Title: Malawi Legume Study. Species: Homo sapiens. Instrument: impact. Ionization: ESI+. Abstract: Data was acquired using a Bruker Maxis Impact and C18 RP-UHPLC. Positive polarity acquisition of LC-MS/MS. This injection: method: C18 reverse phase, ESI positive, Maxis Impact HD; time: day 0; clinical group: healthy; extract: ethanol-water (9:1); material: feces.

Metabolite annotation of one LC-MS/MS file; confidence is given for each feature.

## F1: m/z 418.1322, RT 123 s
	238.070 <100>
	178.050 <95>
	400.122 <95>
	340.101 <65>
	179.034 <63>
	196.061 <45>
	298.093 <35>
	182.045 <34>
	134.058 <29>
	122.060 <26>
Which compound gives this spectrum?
Ion C17H24NO11+, likely [M+H]+ of C17H23NO11; structure open. Confidence 0.96.
Annotated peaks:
- 400.122: C17H22NO10+ (loss of H2O)
- 340.101: C15H18NO8+ (loss of C2H6O3)
- 298.093: C13H16NO7+ (loss of C4H8O4)
- 238.070: C11H12NO5+ (loss of C6H12O6)
- 196.061: C9H10NO4+
- 182.045: C8H8NO4+
- 179.034: C9H7O4+
- 178.050: C9H8NO3+
- 122.060: C7H8NO+
Candidates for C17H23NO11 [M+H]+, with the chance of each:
- 19% CC(=O)NC1C(O)C=C(C(=O)O)OC1C(OC(C)=O)C(COC(C)=O)OC(C)=O
- 81% something else

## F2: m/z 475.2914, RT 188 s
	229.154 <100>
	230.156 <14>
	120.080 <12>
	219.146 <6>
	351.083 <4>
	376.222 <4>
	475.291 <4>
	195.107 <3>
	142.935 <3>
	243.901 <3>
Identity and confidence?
Ion C25H39N4O5+, likely [M+H]+ of C25H38N4O5; structure open. Confidence 0.93.
Annotated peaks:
- 475.291: precursor
- 229.154: C11H21N2O3+
- 219.146: C8H19N4O3+
- 120.080: C8H10N+
Candidates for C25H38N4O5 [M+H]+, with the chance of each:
- 12% CCC(C)C(NC(=O)C1CCCN1C(=O)C(Cc1ccccc1)NC(=O)C(N)C(C)C)C(=O)O (in silico)
- 5% CC(C)CC(NC(=O)C1CCCN1C(=O)C(Cc1ccccc1)NC(=O)C(N)C(C)C)C(=O)O (in silico)
- 83% something else

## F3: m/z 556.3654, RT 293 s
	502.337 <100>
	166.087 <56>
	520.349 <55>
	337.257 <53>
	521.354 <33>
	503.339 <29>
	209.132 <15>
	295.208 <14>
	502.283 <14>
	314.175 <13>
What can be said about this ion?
Ion formula C33H50NO6+; adduct and structure open. Class: Steroids and steroid derivatives. Confidence 0.94.
Annotated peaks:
- 502.337: C33H44NO3+ (loss of 3 H2O)
- 337.257: C17H37O6+
- 314.175: C19H24NO3+
- 209.132: C16H17+
- 166.087: C9H12NO2+
Candidates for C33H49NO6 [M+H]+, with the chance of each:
- 16% Phe-CA, CC(CCC(=O)NC(Cc1ccccc1)C(=O)O)C1CCC2C3C(O)CC4CC(O)CCC4(C)C3CC(O)C12C
- 7% CCOC(=O)c1ccc(NC(=O)CCC(C)C2CCC3C4C(O)CC5CC(O)CCC5(C)C4CC(O)C23C)cc1
- 5% COC(=O)C(NC(=O)CCC(C)C1CCC2C3C(O)CC4CC(O)CCC4(C)C3CC(O)C12C)c1ccccc1
- 72% something else

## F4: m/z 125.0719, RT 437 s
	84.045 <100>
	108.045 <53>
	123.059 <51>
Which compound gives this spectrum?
Ion formula C6H9N2O+; adduct and structure open. Confidence 0.96.
Annotated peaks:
- 108.045: C6H6NO+ (loss of NH3)
- 84.045: C4H6NO+ (loss of C2H3N)
